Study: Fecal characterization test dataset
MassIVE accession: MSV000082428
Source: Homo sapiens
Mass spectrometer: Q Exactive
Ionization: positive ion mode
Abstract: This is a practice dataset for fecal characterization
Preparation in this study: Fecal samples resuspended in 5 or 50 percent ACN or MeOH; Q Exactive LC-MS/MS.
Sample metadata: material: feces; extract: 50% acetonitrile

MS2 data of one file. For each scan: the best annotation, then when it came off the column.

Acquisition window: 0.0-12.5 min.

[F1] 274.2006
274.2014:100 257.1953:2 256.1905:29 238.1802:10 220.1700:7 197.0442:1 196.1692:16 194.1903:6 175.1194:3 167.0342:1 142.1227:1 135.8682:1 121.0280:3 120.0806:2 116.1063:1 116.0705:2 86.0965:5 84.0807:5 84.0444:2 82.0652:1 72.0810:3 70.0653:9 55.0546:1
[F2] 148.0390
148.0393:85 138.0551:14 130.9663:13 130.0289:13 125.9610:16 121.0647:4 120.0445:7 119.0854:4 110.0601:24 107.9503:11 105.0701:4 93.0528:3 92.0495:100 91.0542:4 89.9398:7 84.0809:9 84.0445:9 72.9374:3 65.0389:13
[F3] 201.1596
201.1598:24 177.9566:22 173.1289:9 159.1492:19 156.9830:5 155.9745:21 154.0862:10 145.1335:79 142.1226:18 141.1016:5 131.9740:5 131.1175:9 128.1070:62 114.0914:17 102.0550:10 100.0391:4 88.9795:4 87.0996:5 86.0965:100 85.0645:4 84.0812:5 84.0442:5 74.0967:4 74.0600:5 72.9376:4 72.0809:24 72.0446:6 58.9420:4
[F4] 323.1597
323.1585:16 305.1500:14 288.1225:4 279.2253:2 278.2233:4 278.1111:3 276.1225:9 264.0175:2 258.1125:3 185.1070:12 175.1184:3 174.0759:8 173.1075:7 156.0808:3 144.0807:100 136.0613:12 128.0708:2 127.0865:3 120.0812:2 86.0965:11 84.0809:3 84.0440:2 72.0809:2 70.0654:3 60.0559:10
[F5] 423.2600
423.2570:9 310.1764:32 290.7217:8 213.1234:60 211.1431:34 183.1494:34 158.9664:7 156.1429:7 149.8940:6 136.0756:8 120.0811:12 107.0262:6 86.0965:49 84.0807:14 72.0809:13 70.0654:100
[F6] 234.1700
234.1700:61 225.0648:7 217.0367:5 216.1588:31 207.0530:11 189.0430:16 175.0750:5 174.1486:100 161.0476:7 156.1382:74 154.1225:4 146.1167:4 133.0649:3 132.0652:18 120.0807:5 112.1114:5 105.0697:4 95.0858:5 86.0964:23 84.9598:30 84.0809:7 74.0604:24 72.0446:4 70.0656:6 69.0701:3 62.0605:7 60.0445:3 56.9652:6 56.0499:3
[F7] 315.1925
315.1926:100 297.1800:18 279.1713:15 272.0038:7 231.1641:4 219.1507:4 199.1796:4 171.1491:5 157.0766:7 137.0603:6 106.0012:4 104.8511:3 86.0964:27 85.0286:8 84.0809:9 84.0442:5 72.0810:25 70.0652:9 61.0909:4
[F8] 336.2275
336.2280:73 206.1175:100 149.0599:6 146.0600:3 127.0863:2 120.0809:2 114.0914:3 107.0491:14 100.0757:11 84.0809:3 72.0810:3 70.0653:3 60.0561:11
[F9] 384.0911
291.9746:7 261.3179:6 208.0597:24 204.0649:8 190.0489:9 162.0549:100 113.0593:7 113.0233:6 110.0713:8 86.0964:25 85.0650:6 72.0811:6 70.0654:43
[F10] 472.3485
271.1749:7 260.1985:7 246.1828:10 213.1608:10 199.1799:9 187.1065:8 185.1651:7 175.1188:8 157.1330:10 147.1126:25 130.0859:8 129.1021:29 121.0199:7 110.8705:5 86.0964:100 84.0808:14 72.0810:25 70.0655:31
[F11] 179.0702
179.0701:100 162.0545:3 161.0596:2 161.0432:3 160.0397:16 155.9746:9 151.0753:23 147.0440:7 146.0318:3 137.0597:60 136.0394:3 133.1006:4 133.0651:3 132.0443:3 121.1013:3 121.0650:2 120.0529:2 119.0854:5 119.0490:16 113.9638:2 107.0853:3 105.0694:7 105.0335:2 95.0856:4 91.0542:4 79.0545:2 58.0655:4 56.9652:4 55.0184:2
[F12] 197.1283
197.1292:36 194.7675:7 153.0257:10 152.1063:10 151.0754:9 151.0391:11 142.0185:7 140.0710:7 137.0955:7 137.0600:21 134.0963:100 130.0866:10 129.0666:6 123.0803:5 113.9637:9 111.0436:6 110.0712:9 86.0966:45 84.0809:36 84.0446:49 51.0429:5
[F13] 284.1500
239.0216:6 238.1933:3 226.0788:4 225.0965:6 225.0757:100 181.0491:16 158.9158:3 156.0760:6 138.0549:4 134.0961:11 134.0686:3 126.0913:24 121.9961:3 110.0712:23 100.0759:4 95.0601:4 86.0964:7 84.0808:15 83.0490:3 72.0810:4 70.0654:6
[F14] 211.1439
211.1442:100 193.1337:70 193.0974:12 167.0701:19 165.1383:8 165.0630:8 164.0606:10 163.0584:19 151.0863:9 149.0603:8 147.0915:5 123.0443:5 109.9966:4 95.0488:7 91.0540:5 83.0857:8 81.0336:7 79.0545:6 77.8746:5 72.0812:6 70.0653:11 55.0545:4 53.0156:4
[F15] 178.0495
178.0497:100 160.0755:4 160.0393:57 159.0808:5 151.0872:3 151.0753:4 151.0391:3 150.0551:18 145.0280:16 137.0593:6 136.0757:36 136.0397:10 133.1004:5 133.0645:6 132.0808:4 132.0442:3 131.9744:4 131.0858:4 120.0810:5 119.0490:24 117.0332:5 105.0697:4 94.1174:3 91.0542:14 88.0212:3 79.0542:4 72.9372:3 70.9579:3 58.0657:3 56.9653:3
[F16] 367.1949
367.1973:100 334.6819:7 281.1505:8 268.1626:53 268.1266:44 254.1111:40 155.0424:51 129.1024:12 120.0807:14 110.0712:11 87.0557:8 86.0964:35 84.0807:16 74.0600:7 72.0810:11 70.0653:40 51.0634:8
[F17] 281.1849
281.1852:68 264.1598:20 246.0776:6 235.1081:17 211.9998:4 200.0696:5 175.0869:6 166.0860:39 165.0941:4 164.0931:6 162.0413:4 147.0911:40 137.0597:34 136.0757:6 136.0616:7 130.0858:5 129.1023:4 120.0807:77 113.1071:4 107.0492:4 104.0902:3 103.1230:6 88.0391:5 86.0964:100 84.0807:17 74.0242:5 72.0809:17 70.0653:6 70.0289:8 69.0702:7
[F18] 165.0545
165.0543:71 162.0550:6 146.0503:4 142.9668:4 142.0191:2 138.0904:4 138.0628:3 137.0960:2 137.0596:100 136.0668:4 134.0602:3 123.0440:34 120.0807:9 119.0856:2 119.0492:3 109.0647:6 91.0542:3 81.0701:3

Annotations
F1 (274.2006): C14H28NO4+; most likely C14H27NO4 as [M+H]+. No structure assigned. (p = 0.89). It comes off at 1.1 min.
Assigned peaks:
- 274.2014 C14H28NO4+ precursor
- 256.1905 C14H26NO3+ (H2O lost)
- 238.1802 C14H24NO2+ (2 H2O lost)
- 220.1700 C14H22NO+ (3 H2O lost)
- 196.1692 C12H22NO+ (C2H6O3 lost)
- 194.1903 C13H24N+ (CH4O4 lost)
- 121.0280 C7H5O2+
- 120.0806 C8H10N+
- 116.1063 C6H14NO+
- 116.0705 C5H10NO2+
- 86.0965 C5H12N+
- 84.0807 C5H10N+
- 84.0444 C4H6NO+
- 82.0652 C5H8N+
- 72.0810 C4H10N+
- 70.0653 C4H8N+
F2 (148.0390): Ion formula C8H6NO2+; adduct and structure open. It comes off at 1.6 min.
Ranked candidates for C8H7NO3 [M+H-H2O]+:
- Formylanthranilic acid, O=CNc1ccccc1C(=O)O 24%
- Isatinic acid, Nc1ccccc1C(=O)C(=O)O 3%
- none of these 73%
Assigned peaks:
- 148.0393 C8H6NO2+ precursor
- 120.0445 C7H6NO+ (CO lost)
- 92.0495 C6H6N+ (C2O2 lost)
- 65.0389 C5H5+ (C3HNO2 lost)
F3 (201.1596): C10H21N2O2+; most likely C10H20N2O2 as [M+H]+. No structure assigned. Class: Carboxylic acids and derivatives. (p = 0.97). It comes off at 1.3 min.
Ranked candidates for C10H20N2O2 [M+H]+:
- CCC(=O)NCCCCCNC(C)=O (in silico) 11%
- none of these 89%
Assigned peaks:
- 201.1598 C10H21N2O2+ precursor
- 173.1289 C8H17N2O2+ (C2H4 lost)
- 159.1492 C8H19N2O+ (C2H2O lost)
- 145.1335 C7H17N2O+ (C3H4O lost)
- 142.1226 C8H16NO+ (C2H5NO lost)
- 141.1016 C7H13N2O+ (C3H8O lost)
- 131.1175 C6H15N2O+ (C4H6O lost)
- 128.1070 C7H14NO+ (C3H7NO lost)
- 114.0914 C6H12NO+ (C4H9NO lost)
- 102.0550 C4H8NO2+ (C6H13N lost)
- 100.0391 C4H6NO2+
- 86.0965 C5H12N+
- 85.0645 C5H9O+
- 84.0812 C5H10N+
- 84.0442 C4H6NO+
- 74.0967 C4H12N+
- 74.0600 C3H8NO+
- 72.0809 C4H10N+
- 72.0446 C3H6NO+
F4 (323.1597): C16H23N2O5+; most likely C16H22N2O5 as [M+H]+. No structure assigned. (p = 0.94). It comes off at 1.5 min.
Ranked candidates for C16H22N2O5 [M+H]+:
- OCC1OC(O)C(NCCc2c[nH]c3ccccc23)C(O)C1O (in silico) 7%
- NCCc1cn(C2OC(CO)C(O)C(O)C2O)c2ccccc12 6%
- OCC1OC(NCCc2c[nH]c3ccccc23)C(O)C(O)C1O (in silico) 3%
- none of these 84%
Assigned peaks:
- 323.1585 C16H23N2O5+ precursor
- 305.1500 C16H21N2O4+ (H2O lost)
- 276.1225 C15H18NO4+ (CH5NO lost)
- 185.1070 C12H13N2+
- 174.0759 C7H12NO4+
- 173.1075 C11H13N2+
- 144.0807 C10H10N+
- 136.0613 C4H10NO4+
- 86.0965 C5H12N+
F5 (423.2600): C21H35N4O5+; most likely C21H34N4O5 as [M+H]+. No structure assigned. Class: Polypeptides. It comes off at 1.8 min.
Ranked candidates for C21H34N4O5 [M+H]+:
- CC(C)CC(N)C(=O)N1CCCC1C(=O)N1CCCC1C(=O)N1CCCC1C(=O)O (in silico) 12%
- CCC(C)C(N)C(=O)N1CCCC1C(=O)N1CCCC1C(=O)N1CCCC1C(=O)O (in silico) 9%
- none of these 79%
Assigned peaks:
- 423.2570 C21H35N4O5+ precursor
- 310.1764 C15H24N3O4+
- 213.1234 C10H17N2O3+
- 183.1494 C10H19N2O+
- 136.0756 C8H10NO+
- 120.0811 C8H10N+
- 86.0965 C5H12N+
- 84.0807 C5H10N+
- 72.0809 C4H10N+
- 70.0654 C4H8N+
F6 (234.1700): C11H24NO4+; most likely C11H23NO4 as [M+H]+. No structure assigned. (p = 0.76). It comes off at 1.9 min.
Assigned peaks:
- 234.1700 C11H24NO4+ precursor
- 216.1588 C11H22NO3+ (H2O lost)
- 174.1486 C9H20NO2+ (C2H4O2 lost)
- 156.1382 C9H18NO+ (C2H6O3 lost)
- 146.1167 C7H16NO2+ (C4H8O2 lost)
- 132.0652 C5H10NO3+
- 120.0807 C8H10N+
- 112.1114 C7H14N+
- 105.0697 C8H9+
- 95.0858 C7H11+
- 86.0964 C5H12N+
- 84.0809 C5H10N+
- 74.0604 C3H8NO+
- 70.0656 C4H8N+
- 62.0605 C2H8NO+
F7 (315.1925): Ion formula C15H27N2O5+; adduct and structure open. It comes off at 1.8 min.
Assigned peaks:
- 315.1926 C15H27N2O5+ precursor
- 297.1800 C15H25N2O4+ (H2O lost)
- 279.1713 C15H23N2O3+ (2 H2O lost)
- 199.1796 C11H23N2O+
- 171.1491 C9H19N2O+
- 157.0766 C10H9N2+
- 137.0603 C8H9O2+
- 86.0964 C5H12N+
- 85.0286 C4H5O2+
- 84.0809 C5H10N+
- 84.0442 C4H6NO+
- 72.0810 C4H10N+
- 70.0652 C4H8N+
F8 (336.2275): C18H30N3O3+; most likely C18H29N3O3 as [M+H]+. No structure assigned. Class: Phenols. (p = 0.95). It comes off at 1.5 min.
Ranked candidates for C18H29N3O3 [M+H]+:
- CC(=O)NCCCCNCCCNC(=O)CCc1ccc(O)cc1 (in silico) 22%
- none of these 78%
Assigned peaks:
- 336.2280 C18H30N3O3+ precursor
- 206.1175 C12H16NO2+
- 149.0599 C9H9O2+
- 107.0491 C7H7O+
- 100.0757 C5H10NO+
F9 (384.0911): C16H18NO10+; most likely C16H17NO10 as [M+H]+. No structure assigned. Class: Organooxygen compounds. (p = 0.91). It comes off at 1.3 min.
Assigned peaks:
- 208.0597 C10H10NO4+
- 204.0649 C11H10NO3+
- 190.0489 C10H8NO3+
- 162.0549 C9H8NO2+
- 113.0593 C6H9O2+
- 113.0233 C5H5O3+
- 86.0964 C5H12N+
- 85.0650 C5H9O+
- 72.0811 C4H10N+
- 70.0654 C4H8N+
F10 (472.3485): C23H46N5O5+; most likely C23H45N5O5 as [M+H]+. No structure assigned. Class: Polypeptides. It comes off at 1.5 min.
Assigned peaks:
- 199.1799 C11H23N2O+
- 185.1651 C10H21N2O+
- 175.1188 C6H15N4O2+
- 157.1330 C8H17N2O+
- 147.1126 C6H15N2O2+
- 130.0859 C6H12NO2+
- 129.1021 C6H13N2O+
- 86.0964 C5H12N+
- 84.0808 C5H10N+
- 72.0810 C4H10N+
- 70.0655 C4H8N+
F11 (179.0702): Ion formula C10H11O3+; adduct and structure open. (p = 1.00). It comes off at 1.9 min.
Ranked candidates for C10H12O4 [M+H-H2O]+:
- 4Hydroxy3MEthoxyPhenylPropionic acid, COc1cc(CCC(=O)O)ccc1O 30%
- COc1ccc(CCC(=O)O)cc1O 4%
- none of these 66%
Assigned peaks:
- 179.0701 C10H11O3+ precursor
- 151.0753 C9H11O2+ (CO lost)
- 147.0440 C9H7O2+ (CH4O lost)
- 137.0597 C8H9O2+ (C2H2O lost)
- 133.0651 C9H9O+ (CH2O2 lost)
- 119.0490 C8H7O+ (C2H4O2 lost)
- 107.0853 C8H11+ (C2O3 lost)
- 105.0694 C8H9+ (C2H2O3 lost)
- 95.0856 C7H11+ (C3O3 lost)
- 91.0542 C7H7+ (C3H4O3 lost)
F12 (197.1283): Ion formula C10H17N2O2+; adduct and structure open. It comes off at 1.9 min.
Ranked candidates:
- Fasoracetam, O=C1CCC(C(=O)N2CCCCC2)N1 as [M+H]+ 44%
- N-Methylphenylalanine, CNC(Cc1ccccc1)C(=O)O as [M+NH4]+ 8%
- Amyclenomycin, NC1C=CC(CCC(N)C(=O)O)C=C1 as [M+H]+ 6%
- none of these 42%
Assigned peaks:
- 197.1292 C10H17N2O2+ precursor
- 152.1063 C9H14NO+ (CH3NO lost)
- 151.0754 C9H11O2+ (CH6N2 lost)
- 140.0710 C7H10NO2+ (C3H7N lost)
- 137.0955 C9H13O+ (CH4N2O lost)
- 137.0600 C8H9O2+ (C2H8N2 lost)
- 134.0963 C9H12N+ (CH5NO2 lost)
- 130.0866 C6H12NO2+ (C4H5N lost)
- 129.0666 C5H9N2O2+ (C5H8 lost)
- 123.0803 C8H11O+ (C2H6N2O lost)
- 111.0436 C6H7O2+ (C4H10N2 lost)
- 86.0966 C5H12N+
- 84.0809 C5H10N+
- 84.0446 C4H6NO+
F13 (284.1500): C14H22NO5+; most likely C14H22NO5 as [M]+. No structure assigned. It comes off at 1.1 min.
Ranked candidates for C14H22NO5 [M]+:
- COc1cc(C(=O)OCC[N+](C)(C)C)cc(OC)c1O (in silico) 21%
- none of these 79%
Assigned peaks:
- 225.0757 C11H13O5+ (C3H9N lost)
- 181.0491 C9H9O4+
- 134.0961 C9H12N+
- 126.0913 C7H12NO+
- 86.0964 C5H12N+
- 84.0808 C5H10N+
- 72.0810 C4H10N+
- 70.0654 C4H8N+
F14 (211.1439): Ion formula C11H19N2O2+; adduct and structure open. (p = 0.97). It comes off at 1.8 min.
Assigned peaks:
- 211.1442 C11H19N2O2+ precursor
- 193.1337 C11H17N2O+ (H2O lost)
- 165.1383 C10H17N2+ (CH2O2 lost)
- 151.0863 C8H11N2O+ (C3H8O lost)
- 147.0915 C9H11N2+ (C2H8O2 lost)
- 123.0443 C7H7O2+ (C4H12N2 lost)
- 95.0488 C6H7O+
- 91.0540 C7H7+
- 83.0857 C6H11+
- 81.0336 C5H5O+
- 79.0545 C6H7+
- 72.0812 C4H10N+
- 70.0653 C4H8N+
- 55.0545 C4H7+
F15 (178.0495): Ion formula C9H8NO3+; adduct and structure open. It comes off at 1.0 min.
Assigned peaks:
- 178.0497 C9H8NO3+ precursor
- 160.0393 C9H6NO2+ (H2O lost)
- 151.0391 C8H7O3+ (HCN lost)
- 150.0551 C8H8NO2+ (CO lost)
- 136.0397 C7H6NO2+ (C2H2O lost)
- 132.0442 C8H6NO+ (CH2O2 lost)
- 119.0490 C8H7O+ (CHNO2 lost)
- 117.0332 C8H5O+ (CH3NO2 lost)
- 91.0542 C7H7+ (C2HNO3 lost)
- 79.0542 C6H7+ (C3HNO3 lost)
F16 (367.1949): C15H28N4NaO5+; most likely C15H28N4O5 as [M+Na]+. No structure assigned. (p = 0.91). It comes off at 1.9 min.
Assigned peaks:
- 367.1973 C15H28N4NaO5+ precursor
- 281.1505 C14H21N2O4+ (CH7N2NaO lost)
- 268.1626 C11H23N3NaO3+ (C4H5NO2 lost)
- 268.1266 C10H19N3NaO4+ (C5H9NO lost)
- 254.1111 C9H17N3NaO4+
- 155.0424 C4H8N2NaO3+
- 129.1024 C6H13N2O+
- 120.0807 C8H10N+
- 110.0712 C5H8N3+
- 87.0557 C3H7N2O+
- 86.0964 C5H12N+
- 84.0807 C5H10N+
- 74.0600 C3H8NO+
- 72.0810 C4H10N+
- 70.0653 C4H8N+
F17 (281.1849): C15H25N2O3+; most likely C15H24N2O3 as [M+H]+. No structure assigned. It comes off at 1.0 min.
Ranked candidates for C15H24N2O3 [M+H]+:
- COc1cc(CCC(=O)NCCCCCN)ccc1O (in silico) 19%
- none of these 81%
Assigned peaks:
- 281.1852 C15H25N2O3+ precursor
- 264.1598 C15H22NO3+ (NH3 lost)
- 166.0860 C9H12NO2+
- 147.0911 C9H11N2+
- 137.0597 C8H9O2+
- 136.0757 C8H10NO+
- 130.0858 C6H12NO2+
- 120.0807 C8H10N+
- 103.1230 C5H15N2+
- 88.0391 C3H6NO2+
- 86.0964 C5H12N+
- 84.0807 C5H10N+
- 74.0242 C2H4NO2+
- 72.0809 C4H10N+
- 70.0653 C4H8N+
- 70.0289 C3H4NO+
- 69.0702 C5H9+
F18 (165.0545): Ion formula C9H9O3+; adduct and structure open. (p = 1.00). It comes off at 1.4 min.
Assigned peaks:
- 165.0543 C9H9O3+ precursor
- 137.0596 C8H9O2+ (CO lost)
- 123.0440 C7H7O2+ (C2H2O lost)
- 109.0647 C7H9O+ (C2O2 lost)
